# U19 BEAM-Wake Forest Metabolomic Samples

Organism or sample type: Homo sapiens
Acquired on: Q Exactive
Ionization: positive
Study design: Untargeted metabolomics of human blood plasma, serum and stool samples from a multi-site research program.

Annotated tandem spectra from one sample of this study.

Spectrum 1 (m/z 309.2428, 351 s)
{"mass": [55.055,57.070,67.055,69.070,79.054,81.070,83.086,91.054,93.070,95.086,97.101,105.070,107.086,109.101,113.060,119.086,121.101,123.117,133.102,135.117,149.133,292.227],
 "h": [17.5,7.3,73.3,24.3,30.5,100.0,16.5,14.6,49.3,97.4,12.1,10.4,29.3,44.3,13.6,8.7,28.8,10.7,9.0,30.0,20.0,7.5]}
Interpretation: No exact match. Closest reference: Avocadyne Acetate, C#CCCCCCCCCCCCC(O)CC(O)COC(C)=O ([M+H]+ 327.2530), shifted by -18.0106 (-H2O). Ion formula C19H33O3+. Likely change: water lost: an anhydro form, or an in-source dehydration ion of the same compound.
Assigned peaks: m/z 55.055 C4H7+; m/z 57.070 C4H9+; m/z 67.055 C5H7+; m/z 69.070 C5H9+; m/z 79.054 C6H7+; m/z 81.070 C6H9+; m/z 83.086 C6H11+; m/z 91.054 C7H7+; m/z 93.070 C7H9+; m/z 95.086 C7H11+; m/z 97.101 C7H13+; m/z 105.070 C8H9+; m/z 107.086 C8H11+; m/z 109.101 C8H13+; m/z 119.086 C9H11+; m/z 121.101 C9H13+; m/z 123.117 C9H15+; m/z 133.102 C10H13+; m/z 135.117 C10H15+; m/z 149.133 C11H17+

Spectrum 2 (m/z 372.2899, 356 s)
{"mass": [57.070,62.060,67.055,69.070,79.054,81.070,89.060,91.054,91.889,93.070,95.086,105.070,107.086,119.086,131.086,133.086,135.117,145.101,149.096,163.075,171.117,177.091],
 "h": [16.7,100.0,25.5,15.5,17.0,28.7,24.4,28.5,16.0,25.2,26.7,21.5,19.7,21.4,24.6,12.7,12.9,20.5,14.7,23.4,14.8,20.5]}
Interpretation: Level 3: NAE 22:6 | C24H37NO2 | [M+H]+.
Assigned peaks: m/z 57.070 C4H9+; m/z 62.060 C2H8NO+; m/z 67.055 C5H7+; m/z 69.070 C5H9+; m/z 79.054 C6H7+; m/z 81.070 C6H9+; m/z 91.054 C7H7+; m/z 93.070 C7H9+; m/z 95.086 C7H11+; m/z 105.070 C8H9+; m/z 107.086 C8H11+; m/z 119.086 C9H11+; m/z 131.086 C10H11+; m/z 135.117 C10H15+; m/z 145.101 C11H13+; m/z 149.096 C10H13O+; m/z 163.075 C10H11O2+; m/z 171.117 C13H15+; m/z 177.091 C11H13O2+

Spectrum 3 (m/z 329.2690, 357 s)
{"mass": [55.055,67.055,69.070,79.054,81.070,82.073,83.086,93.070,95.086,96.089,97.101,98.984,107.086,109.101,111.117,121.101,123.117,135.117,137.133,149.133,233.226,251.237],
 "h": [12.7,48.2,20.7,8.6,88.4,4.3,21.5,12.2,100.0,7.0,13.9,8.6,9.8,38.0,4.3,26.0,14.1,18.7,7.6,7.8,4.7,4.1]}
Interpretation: Ion C19H37O4+, likely [M+H]+ of C19H36O4; structure open. Confidence 0.83.
Assigned peaks: m/z 55.055 C4H7+; m/z 67.055 C5H7+; m/z 69.070 C5H9+; m/z 79.054 C6H7+; m/z 81.070 C6H9+; m/z 83.086 C6H11+; m/z 93.070 C7H9+; m/z 95.086 C7H11+; m/z 97.101 C7H13+; m/z 107.086 C8H11+; m/z 109.101 C8H13+; m/z 111.117 C8H15+; m/z 121.101 C9H13+; m/z 123.117 C9H15+; m/z 135.117 C10H15+; m/z 137.133 C10H17+; m/z 149.133 C11H17+; m/z 233.226 C17H29+ loss of C2H8O4; m/z 251.237 C17H31O+ loss of C2H6O3

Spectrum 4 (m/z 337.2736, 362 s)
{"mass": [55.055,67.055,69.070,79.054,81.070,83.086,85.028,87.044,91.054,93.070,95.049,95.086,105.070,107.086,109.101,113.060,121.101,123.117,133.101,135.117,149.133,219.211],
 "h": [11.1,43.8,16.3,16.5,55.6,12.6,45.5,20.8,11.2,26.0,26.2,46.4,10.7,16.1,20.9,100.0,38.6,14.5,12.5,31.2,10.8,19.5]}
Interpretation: Ion formula C21H37O3+; adduct and structure open. Confidence 0.99.
Assigned peaks: m/z 55.055 C4H7+; m/z 67.055 C5H7+; m/z 69.070 C5H9+; m/z 79.054 C6H7+; m/z 81.070 C6H9+; m/z 83.086 C6H11+; m/z 85.028 C4H5O2+; m/z 87.044 C4H7O2+; m/z 91.054 C7H7+; m/z 93.070 C7H9+; m/z 95.049 C6H7O+; m/z 95.086 C7H11+; m/z 105.070 C8H9+; m/z 107.086 C8H11+; m/z 109.101 C8H13+; m/z 113.060 C6H9O2+; m/z 121.101 C9H13+; m/z 123.117 C9H15+; m/z 133.101 C10H13+; m/z 135.117 C10H15+; m/z 149.133 C11H17+; m/z 219.211 C16H27+

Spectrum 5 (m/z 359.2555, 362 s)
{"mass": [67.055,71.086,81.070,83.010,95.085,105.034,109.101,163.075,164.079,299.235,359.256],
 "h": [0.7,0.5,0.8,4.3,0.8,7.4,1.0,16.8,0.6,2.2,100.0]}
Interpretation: Ion formula C21H36NaO3+; adduct and structure open. Another ion of the same compound would help confirm this. Confidence 0.97.
Assigned peaks: m/z 81.070 C6H9+; m/z 83.010 C2H4NaO2+; m/z 95.085 C7H11+; m/z 105.034 C7H5O+; m/z 109.101 C8H13+; m/z 163.075 C10H11O2+; m/z 299.235 C19H32NaO+ loss of C2H4O2; m/z 359.256 precursor

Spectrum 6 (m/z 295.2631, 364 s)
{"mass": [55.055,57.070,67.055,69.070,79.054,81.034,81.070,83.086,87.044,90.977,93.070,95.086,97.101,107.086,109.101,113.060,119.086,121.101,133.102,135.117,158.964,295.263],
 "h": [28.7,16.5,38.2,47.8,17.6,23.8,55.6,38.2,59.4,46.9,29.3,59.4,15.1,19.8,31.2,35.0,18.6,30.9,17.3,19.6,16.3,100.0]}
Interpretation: Ion formula C19H35O2+; adduct and structure open. Confidence 0.99.
Assigned peaks: m/z 55.055 C4H7+; m/z 57.070 C4H9+; m/z 67.055 C5H7+; m/z 69.070 C5H9+; m/z 79.054 C6H7+; m/z 81.034 C5H5O+; m/z 81.070 C6H9+; m/z 83.086 C6H11+; m/z 87.044 C4H7O2+; m/z 93.070 C7H9+; m/z 95.086 C7H11+; m/z 97.101 C7H13+; m/z 107.086 C8H11+; m/z 109.101 C8H13+; m/z 113.060 C6H9O2+; m/z 119.086 C9H11+; m/z 121.101 C9H13+; m/z 133.102 C10H13+; m/z 135.117 C10H15+; m/z 295.263 precursor

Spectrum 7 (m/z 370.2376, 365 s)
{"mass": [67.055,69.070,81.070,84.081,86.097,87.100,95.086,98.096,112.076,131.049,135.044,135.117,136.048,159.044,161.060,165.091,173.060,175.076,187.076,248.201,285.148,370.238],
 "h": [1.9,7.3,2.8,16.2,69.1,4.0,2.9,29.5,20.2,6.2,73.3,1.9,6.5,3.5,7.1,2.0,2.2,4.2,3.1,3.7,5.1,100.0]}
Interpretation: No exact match. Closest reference: piperettine, O=C(CCCCC=Cc1ccc2c(c1)OCO2)N1CCCCC1 ([M+H]+ 316.1907), shifted by +54.0470 (+C4H6). Ion C23H32NO3+, neutral C23H31NO3. The formula is firmer than the structure.
Assigned peaks: m/z 81.070 C6H9+; m/z 84.081 C5H10N+; m/z 86.097 C5H12N+; m/z 98.096 C6H12N+; m/z 112.076 C6H10NO+; m/z 135.044 C8H7O2+; m/z 135.117 C10H15+; m/z 187.076 C12H11O2+; m/z 248.201 C16H26NO+; m/z 285.148 C18H21O3+ loss of C5H11N; m/z 370.238 precursor

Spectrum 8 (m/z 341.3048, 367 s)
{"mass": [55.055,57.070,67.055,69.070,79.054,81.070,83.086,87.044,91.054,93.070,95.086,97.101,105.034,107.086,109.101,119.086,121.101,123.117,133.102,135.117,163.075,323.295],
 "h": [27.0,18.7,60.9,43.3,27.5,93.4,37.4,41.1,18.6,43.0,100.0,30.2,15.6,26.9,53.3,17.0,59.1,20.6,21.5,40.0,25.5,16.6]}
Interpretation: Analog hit: FA 22:1 | [M+H]+ | delta +1.9793 | +O -CH2. That gives C21H40O3 ([M+H]+). The link is tentative.
Assigned peaks: m/z 55.055 C4H7+; m/z 57.070 C4H9+; m/z 67.055 C5H7+; m/z 69.070 C5H9+; m/z 79.054 C6H7+; m/z 81.070 C6H9+; m/z 83.086 C6H11+; m/z 87.044 C4H7O2+; m/z 93.070 C7H9+; m/z 95.086 C7H11+; m/z 97.101 C7H13+; m/z 107.086 C8H11+; m/z 109.101 C8H13+; m/z 121.101 C9H13+; m/z 123.117 C9H15+; m/z 135.117 C10H15+; m/z 323.295 C21H39O2+ loss of H2O

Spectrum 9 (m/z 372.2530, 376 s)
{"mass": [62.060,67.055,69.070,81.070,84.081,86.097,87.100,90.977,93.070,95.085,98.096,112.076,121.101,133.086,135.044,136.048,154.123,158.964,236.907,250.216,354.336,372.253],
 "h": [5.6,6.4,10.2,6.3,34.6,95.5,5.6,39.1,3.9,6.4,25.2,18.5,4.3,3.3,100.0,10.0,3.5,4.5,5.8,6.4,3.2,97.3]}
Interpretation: Ion C23H34NO3+, likely [M+H]+ of C23H33NO3; structure open. Confidence 0.97.
Possible structures for C23H33NO3 [M+H]+ (probability): 11-(1,3-benzodioxol-5-yl)-1-piperidin-1-ylundec-10-en-1-one, O=C(CCCCCCCCC=Cc1ccc2c(c1)OCO2)N1CCCCC1 (in silico), p=18%; not listed, p=82%
Assigned peaks: m/z 62.060 C2H8NO+; m/z 67.055 C5H7+; m/z 69.070 C5H9+; m/z 81.070 C6H9+; m/z 84.081 C5H10N+; m/z 86.097 C5H12N+; m/z 95.085 C7H11+; m/z 98.096 C6H12N+; m/z 112.076 C6H10NO+; m/z 121.101 C9H13+; m/z 135.044 C8H7O2+; m/z 250.216 C16H28NO+; m/z 372.253 precursor

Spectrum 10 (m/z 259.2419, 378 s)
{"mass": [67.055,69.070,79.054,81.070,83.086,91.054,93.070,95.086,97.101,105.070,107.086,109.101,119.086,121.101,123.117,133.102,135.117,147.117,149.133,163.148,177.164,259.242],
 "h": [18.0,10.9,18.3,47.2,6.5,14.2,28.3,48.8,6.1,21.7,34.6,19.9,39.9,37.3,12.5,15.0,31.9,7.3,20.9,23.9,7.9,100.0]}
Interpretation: Ion formula C19H31+; adduct and structure open. Confidence 1.00.
Assigned peaks: m/z 67.055 C5H7+; m/z 69.070 C5H9+; m/z 79.054 C6H7+; m/z 81.070 C6H9+; m/z 83.086 C6H11+; m/z 91.054 C7H7+; m/z 93.070 C7H9+; m/z 95.086 C7H11+; m/z 97.101 C7H13+; m/z 105.070 C8H9+; m/z 107.086 C8H11+; m/z 109.101 C8H13+; m/z 119.086 C9H11+; m/z 121.101 C9H13+; m/z 123.117 C9H15+; m/z 133.102 C10H13+; m/z 135.117 C10H15+; m/z 147.117 C11H15+; m/z 149.133 C11H17+; m/z 163.148 C12H19+ loss of C7H12; m/z 177.164 C13H21+ loss of C6H10; m/z 259.242 precursor

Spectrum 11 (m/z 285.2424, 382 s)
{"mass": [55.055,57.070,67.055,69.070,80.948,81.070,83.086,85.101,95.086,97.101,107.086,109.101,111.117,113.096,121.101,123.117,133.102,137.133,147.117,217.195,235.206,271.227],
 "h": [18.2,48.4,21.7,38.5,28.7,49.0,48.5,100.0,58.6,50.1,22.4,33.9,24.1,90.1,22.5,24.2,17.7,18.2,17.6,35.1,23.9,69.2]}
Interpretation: Level 3: related to the [M+H]+ ion of Methyl 12-hydroxyoctadecanoate, CCCCCCC(O)CCCCCCCCCCC(=O)OC, with -C2H6 (-30.0470 Da). Formula C17H32O3, [M+H]+. Treat the relationship as a lead only.
Assigned peaks: m/z 55.055 C4H7+; m/z 57.070 C4H9+; m/z 67.055 C5H7+; m/z 69.070 C5H9+; m/z 81.070 C6H9+; m/z 83.086 C6H11+; m/z 85.101 C6H13+; m/z 95.086 C7H11+; m/z 97.101 C7H13+; m/z 107.086 C8H11+; m/z 109.101 C8H13+; m/z 111.117 C8H15+; m/z 121.101 C9H13+; m/z 123.117 C9H15+; m/z 133.102 C10H13+; m/z 137.133 C10H17+; m/z 147.117 C11H15+; m/z 217.195 C16H25+ loss of CH8O3; m/z 235.206 C16H27O+ loss of CH6O2

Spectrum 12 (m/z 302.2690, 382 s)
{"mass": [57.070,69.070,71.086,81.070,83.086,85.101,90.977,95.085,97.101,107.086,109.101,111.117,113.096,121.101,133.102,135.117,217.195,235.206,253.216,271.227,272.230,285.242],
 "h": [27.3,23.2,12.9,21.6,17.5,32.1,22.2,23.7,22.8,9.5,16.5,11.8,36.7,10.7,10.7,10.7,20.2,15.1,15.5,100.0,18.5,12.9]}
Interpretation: Ion formula C17H36NO3+; adduct and structure open. Confidence 1.00.
Assigned peaks: m/z 57.070 C4H9+; m/z 69.070 C5H9+; m/z 71.086 C5H11+; m/z 81.070 C6H9+; m/z 83.086 C6H11+; m/z 85.101 C6H13+; m/z 95.085 C7H11+; m/z 97.101 C7H13+; m/z 107.086 C8H11+; m/z 109.101 C8H13+; m/z 111.117 C8H15+; m/z 113.096 C7H13O+; m/z 121.101 C9H13+; m/z 133.102 C10H13+; m/z 135.117 C10H15+; m/z 217.195 C16H25+ loss of CH11NO3; m/z 235.206 C16H27O+ loss of CH9NO2; m/z 253.216 C16H29O2+ loss of CH7NO; m/z 271.227 C16H31O3+ loss of CH5N; m/z 285.242 C17H33O3+ loss of NH3

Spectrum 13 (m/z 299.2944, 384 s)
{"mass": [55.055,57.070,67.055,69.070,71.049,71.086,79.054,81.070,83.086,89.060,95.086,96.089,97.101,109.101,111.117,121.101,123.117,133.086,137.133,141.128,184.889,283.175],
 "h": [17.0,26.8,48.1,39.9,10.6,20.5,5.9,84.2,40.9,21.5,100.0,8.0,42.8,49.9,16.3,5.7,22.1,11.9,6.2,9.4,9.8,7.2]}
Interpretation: Ion C19H39O2+, likely [M+H]+ of C19H38O2; structure open. Confidence 0.84.
Possible structures for C19H38O2 [M+H]+ (probability): nonadec-10-ene-1,2-diol, CCCCCCCCC=CCCCCCCCC(O)CO, p=7%; 10-hydroxynonadecan-2-one, CCCCCCCCCC(O)CCCCCCCC(C)=O, p=5%; not listed, p=88%
Assigned peaks: m/z 55.055 C4H7+; m/z 57.070 C4H9+; m/z 67.055 C5H7+; m/z 69.070 C5H9+; m/z 71.049 C4H7O+; m/z 71.086 C5H11+; m/z 79.054 C6H7+; m/z 81.070 C6H9+; m/z 83.086 C6H11+; m/z 95.086 C7H11+; m/z 97.101 C7H13+; m/z 109.101 C8H13+; m/z 111.117 C8H15+; m/z 121.101 C9H13+; m/z 123.117 C9H15+; m/z 137.133 C10H17+; m/z 141.128 C9H17O+

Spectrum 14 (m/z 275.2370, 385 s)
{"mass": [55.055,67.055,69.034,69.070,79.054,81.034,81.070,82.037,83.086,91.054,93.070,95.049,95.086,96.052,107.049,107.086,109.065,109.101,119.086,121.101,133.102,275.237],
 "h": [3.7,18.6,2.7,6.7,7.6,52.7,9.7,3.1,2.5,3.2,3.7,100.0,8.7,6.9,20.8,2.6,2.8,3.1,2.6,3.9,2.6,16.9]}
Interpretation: Ion formula C19H31O+; adduct and structure open. Confidence 0.99.
Assigned peaks: m/z 67.055 C5H7+; m/z 69.070 C5H9+; m/z 79.054 C6H7+; m/z 81.034 C5H5O+; m/z 81.070 C6H9+; m/z 95.049 C6H7O+; m/z 95.086 C7H11+; m/z 107.049 C7H7O+; m/z 275.237 precursor

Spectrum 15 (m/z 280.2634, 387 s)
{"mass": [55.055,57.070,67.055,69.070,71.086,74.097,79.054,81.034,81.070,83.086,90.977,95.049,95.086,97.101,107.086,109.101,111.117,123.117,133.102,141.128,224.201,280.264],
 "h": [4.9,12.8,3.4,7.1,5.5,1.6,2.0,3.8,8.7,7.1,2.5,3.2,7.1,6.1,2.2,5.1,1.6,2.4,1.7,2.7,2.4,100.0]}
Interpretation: Ion formula C18H34NO+; adduct and structure open. Confidence 1.00.
Assigned peaks: m/z 55.055 C4H7+; m/z 57.070 C4H9+; m/z 67.055 C5H7+; m/z 69.070 C5H9+; m/z 71.086 C5H11+; m/z 74.097 C4H12N+; m/z 79.054 C6H7+; m/z 81.034 C5H5O+; m/z 81.070 C6H9+; m/z 83.086 C6H11+; m/z 95.049 C6H7O+; m/z 95.086 C7H11+; m/z 97.101 C7H13+; m/z 107.086 C8H11+; m/z 109.101 C8H13+; m/z 111.117 C8H15+; m/z 123.117 C9H15+; m/z 133.102 C10H13+; m/z 141.128 C9H17O+; m/z 224.201 C14H26NO+ loss of C4H8; m/z 280.264 precursor

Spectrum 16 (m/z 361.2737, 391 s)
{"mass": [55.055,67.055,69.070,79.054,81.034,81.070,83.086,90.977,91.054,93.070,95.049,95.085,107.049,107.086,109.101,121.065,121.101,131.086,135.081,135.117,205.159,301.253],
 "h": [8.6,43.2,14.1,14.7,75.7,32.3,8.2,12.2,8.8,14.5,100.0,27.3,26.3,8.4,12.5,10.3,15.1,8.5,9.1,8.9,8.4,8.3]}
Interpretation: Ion formula C23H37O3+; adduct and structure open. Confidence 0.99.
Assigned peaks: m/z 55.055 C4H7+; m/z 67.055 C5H7+; m/z 69.070 C5H9+; m/z 79.054 C6H7+; m/z 81.034 C5H5O+; m/z 81.070 C6H9+; m/z 83.086 C6H11+; m/z 91.054 C7H7+; m/z 93.070 C7H9+; m/z 95.049 C6H7O+; m/z 95.085 C7H11+; m/z 107.049 C7H7O+; m/z 107.086 C8H11+; m/z 109.101 C8H13+; m/z 121.065 C8H9O+; m/z 121.101 C9H13+; m/z 131.086 C10H11+; m/z 135.081 C9H11O+; m/z 135.117 C10H15+; m/z 205.159 C14H21O+; m/z 301.253 C21H33O+ loss of C2H4O2

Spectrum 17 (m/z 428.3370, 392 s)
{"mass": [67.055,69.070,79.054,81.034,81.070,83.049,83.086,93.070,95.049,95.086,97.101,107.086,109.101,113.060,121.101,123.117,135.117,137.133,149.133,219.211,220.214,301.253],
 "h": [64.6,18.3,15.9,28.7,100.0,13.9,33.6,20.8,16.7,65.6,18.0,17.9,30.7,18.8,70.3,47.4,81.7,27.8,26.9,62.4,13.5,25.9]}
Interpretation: Ion formula C24H46NO5+; adduct and structure open. Confidence 1.00.
Assigned peaks: m/z 67.055 C5H7+; m/z 69.070 C5H9+; m/z 79.054 C6H7+; m/z 81.034 C5H5O+; m/z 81.070 C6H9+; m/z 83.049 C5H7O+; m/z 83.086 C6H11+; m/z 93.070 C7H9+; m/z 95.049 C6H7O+; m/z 95.086 C7H11+; m/z 97.101 C7H13+; m/z 107.086 C8H11+; m/z 109.101 C8H13+; m/z 113.060 C6H9O2+; m/z 121.101 C9H13+; m/z 123.117 C9H15+; m/z 135.117 C10H15+; m/z 137.133 C10H17+; m/z 149.133 C11H17+; m/z 219.211 C16H27+; m/z 301.253 C21H33O+

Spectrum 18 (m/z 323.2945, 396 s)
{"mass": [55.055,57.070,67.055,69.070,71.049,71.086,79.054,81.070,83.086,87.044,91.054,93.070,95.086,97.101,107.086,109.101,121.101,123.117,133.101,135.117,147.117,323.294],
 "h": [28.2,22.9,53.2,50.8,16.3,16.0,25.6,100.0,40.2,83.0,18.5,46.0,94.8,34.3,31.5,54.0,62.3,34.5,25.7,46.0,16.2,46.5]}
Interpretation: Ion formula C21H39O2+; adduct and structure open. Confidence 1.00.
Assigned peaks: m/z 55.055 C4H7+; m/z 57.070 C4H9+; m/z 67.055 C5H7+; m/z 69.070 C5H9+; m/z 71.049 C4H7O+; m/z 71.086 C5H11+; m/z 79.054 C6H7+; m/z 81.070 C6H9+; m/z 83.086 C6H11+; m/z 87.044 C4H7O2+; m/z 91.054 C7H7+; m/z 93.070 C7H9+; m/z 95.086 C7H11+; m/z 97.101 C7H13+; m/z 107.086 C8H11+; m/z 109.101 C8H13+; m/z 121.101 C9H13+; m/z 123.117 C9H15+; m/z 133.101 C10H13+; m/z 135.117 C10H15+; m/z 147.117 C11H15+; m/z 323.294 precursor

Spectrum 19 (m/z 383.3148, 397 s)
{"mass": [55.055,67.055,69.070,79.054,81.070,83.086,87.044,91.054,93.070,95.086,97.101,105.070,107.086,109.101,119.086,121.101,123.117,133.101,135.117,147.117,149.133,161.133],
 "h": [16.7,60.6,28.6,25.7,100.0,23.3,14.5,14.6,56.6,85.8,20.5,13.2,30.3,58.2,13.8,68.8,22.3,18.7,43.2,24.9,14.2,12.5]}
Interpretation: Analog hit: MG 18:3 | [M+H]+ | delta +30.0470 | +C2H6. That gives C23H42O4 ([M+H]+). The scaffold is a hypothesis.
Assigned peaks: m/z 55.055 C4H7+; m/z 67.055 C5H7+; m/z 69.070 C5H9+; m/z 79.054 C6H7+; m/z 81.070 C6H9+; m/z 83.086 C6H11+; m/z 91.054 C7H7+; m/z 93.070 C7H9+; m/z 95.086 C7H11+; m/z 97.101 C7H13+; m/z 105.070 C8H9+; m/z 107.086 C8H11+; m/z 109.101 C8H13+; m/z 119.086 C9H11+; m/z 121.101 C9H13+; m/z 123.117 C9H15+; m/z 133.101 C10H13+; m/z 135.117 C10H15+; m/z 147.117 C11H15+; m/z 149.133 C11H17+; m/z 161.133 C12H17+

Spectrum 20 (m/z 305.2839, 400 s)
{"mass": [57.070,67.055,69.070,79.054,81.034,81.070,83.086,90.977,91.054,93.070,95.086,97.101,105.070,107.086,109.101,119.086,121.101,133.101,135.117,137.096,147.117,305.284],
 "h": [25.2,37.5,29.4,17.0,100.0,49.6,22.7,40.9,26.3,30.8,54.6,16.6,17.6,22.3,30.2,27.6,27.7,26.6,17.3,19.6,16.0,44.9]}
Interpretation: Ion formula C21H37O+; adduct and structure open. Confidence 1.00.
Assigned peaks: m/z 57.070 C4H9+; m/z 67.055 C5H7+; m/z 69.070 C5H9+; m/z 79.054 C6H7+; m/z 81.034 C5H5O+; m/z 81.070 C6H9+; m/z 83.086 C6H11+; m/z 91.054 C7H7+; m/z 93.070 C7H9+; m/z 95.086 C7H11+; m/z 97.101 C7H13+; m/z 105.070 C8H9+; m/z 107.086 C8H11+; m/z 109.101 C8H13+; m/z 119.086 C9H11+; m/z 121.101 C9H13+; m/z 133.101 C10H13+; m/z 135.117 C10H15+; m/z 137.096 C9H13O+; m/z 147.117 C11H15+; m/z 305.284 precursor

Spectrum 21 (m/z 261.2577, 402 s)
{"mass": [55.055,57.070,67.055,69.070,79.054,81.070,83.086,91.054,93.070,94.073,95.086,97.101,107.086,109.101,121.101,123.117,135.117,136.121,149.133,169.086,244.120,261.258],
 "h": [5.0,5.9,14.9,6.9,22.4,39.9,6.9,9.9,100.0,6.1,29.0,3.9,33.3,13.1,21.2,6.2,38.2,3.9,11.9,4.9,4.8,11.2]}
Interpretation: Ion formula C19H33+; adduct and structure open. Confidence 1.00.
Assigned peaks: m/z 55.055 C4H7+; m/z 57.070 C4H9+; m/z 67.055 C5H7+; m/z 69.070 C5H9+; m/z 79.054 C6H7+; m/z 81.070 C6H9+; m/z 83.086 C6H11+; m/z 91.054 C7H7+; m/z 93.070 C7H9+; m/z 95.086 C7H11+; m/z 107.086 C8H11+; m/z 109.101 C8H13+; m/z 121.101 C9H13+; m/z 123.117 C9H15+; m/z 135.117 C10H15+; m/z 149.133 C11H17+; m/z 261.258 precursor

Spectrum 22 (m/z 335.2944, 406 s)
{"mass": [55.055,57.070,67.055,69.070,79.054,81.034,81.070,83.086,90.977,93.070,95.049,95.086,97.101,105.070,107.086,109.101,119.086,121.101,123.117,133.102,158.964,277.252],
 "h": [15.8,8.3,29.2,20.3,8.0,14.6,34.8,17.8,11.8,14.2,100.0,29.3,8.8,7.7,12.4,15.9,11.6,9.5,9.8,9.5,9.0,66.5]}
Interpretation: Ion formula C22H39O2+; adduct and structure open. Confidence 0.99.
Assigned peaks: m/z 55.055 C4H7+; m/z 57.070 C4H9+; m/z 67.055 C5H7+; m/z 69.070 C5H9+; m/z 79.054 C6H7+; m/z 81.034 C5H5O+; m/z 81.070 C6H9+; m/z 83.086 C6H11+; m/z 93.070 C7H9+; m/z 95.049 C6H7O+; m/z 95.086 C7H11+; m/z 97.101 C7H13+; m/z 105.070 C8H9+; m/z 107.086 C8H11+; m/z 109.101 C8H13+; m/z 119.086 C9H11+; m/z 121.101 C9H13+; m/z 123.117 C9H15+; m/z 133.102 C10H13+; m/z 277.252 C19H33O+ loss of C3H6O

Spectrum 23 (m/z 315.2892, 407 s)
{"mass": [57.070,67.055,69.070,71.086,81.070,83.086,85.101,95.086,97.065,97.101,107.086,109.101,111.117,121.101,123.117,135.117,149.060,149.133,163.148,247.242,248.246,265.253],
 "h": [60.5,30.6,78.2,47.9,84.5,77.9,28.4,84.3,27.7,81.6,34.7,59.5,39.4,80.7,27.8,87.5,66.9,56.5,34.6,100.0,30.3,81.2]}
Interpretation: Ion C19H39O3+, likely [M+H]+ of C19H38O3; structure open. Confidence 0.96.
Possible structures for C19H38O3 [M+H]+ (probability): methyl 8-hydroxyoctadecanoate, CCCCCCCCCCC(O)CCCCCCC(=O)OC, p=6%; methyl (9R)-9-hydroxyoctadecanoate, CCCCCCCCCC(O)CCCCCCCC(=O)OC, p=4%; methyl 13-hydroxyoctadecanoate, CCCCCC(O)CCCCCCCCCCCC(=O)OC, p=3%; Octadecanoic acid, 7-hydroxy-, methyl ester, CCCCCCCCCCCC(O)CCCCCC(=O)OC, p=3%; not listed, p=84%
Assigned peaks: m/z 57.070 C4H9+; m/z 67.055 C5H7+; m/z 69.070 C5H9+; m/z 71.086 C5H11+; m/z 81.070 C6H9+; m/z 83.086 C6H11+; m/z 85.101 C6H13+; m/z 95.086 C7H11+; m/z 97.065 C6H9O+; m/z 97.101 C7H13+; m/z 107.086 C8H11+; m/z 109.101 C8H13+; m/z 111.117 C8H15+; m/z 121.101 C9H13+; m/z 123.117 C9H15+; m/z 135.117 C10H15+; m/z 149.133 C11H17+; m/z 163.148 C12H19+; m/z 247.242 C18H31+ loss of CH8O3; m/z 265.253 C18H33O+ loss of CH6O2

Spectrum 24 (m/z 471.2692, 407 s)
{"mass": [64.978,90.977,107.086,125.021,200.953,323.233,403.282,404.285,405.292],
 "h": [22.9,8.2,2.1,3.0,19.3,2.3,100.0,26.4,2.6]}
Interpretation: Unknown.

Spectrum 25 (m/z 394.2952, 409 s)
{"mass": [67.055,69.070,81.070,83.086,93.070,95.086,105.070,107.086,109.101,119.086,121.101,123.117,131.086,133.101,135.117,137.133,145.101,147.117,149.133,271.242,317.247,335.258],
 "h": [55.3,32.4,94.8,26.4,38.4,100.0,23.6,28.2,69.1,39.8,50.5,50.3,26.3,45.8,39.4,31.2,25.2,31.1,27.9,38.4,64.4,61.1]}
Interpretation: Ion formula C23H40NO4+; adduct and structure open. Confidence 1.00.
Assigned peaks: m/z 67.055 C5H7+; m/z 69.070 C5H9+; m/z 81.070 C6H9+; m/z 83.086 C6H11+; m/z 93.070 C7H9+; m/z 95.086 C7H11+; m/z 105.070 C8H9+; m/z 107.086 C8H11+; m/z 109.101 C8H13+; m/z 119.086 C9H11+; m/z 121.101 C9H13+; m/z 123.117 C9H15+; m/z 131.086 C10H11+; m/z 133.101 C10H13+; m/z 135.117 C10H15+; m/z 137.133 C10H17+; m/z 145.101 C11H13+; m/z 147.117 C11H15+; m/z 149.133 C11H17+; m/z 271.242 C20H31+; m/z 317.247 C21H33O2+ loss of C2H7NO2; m/z 335.258 C21H35O3+ loss of C2H5NO
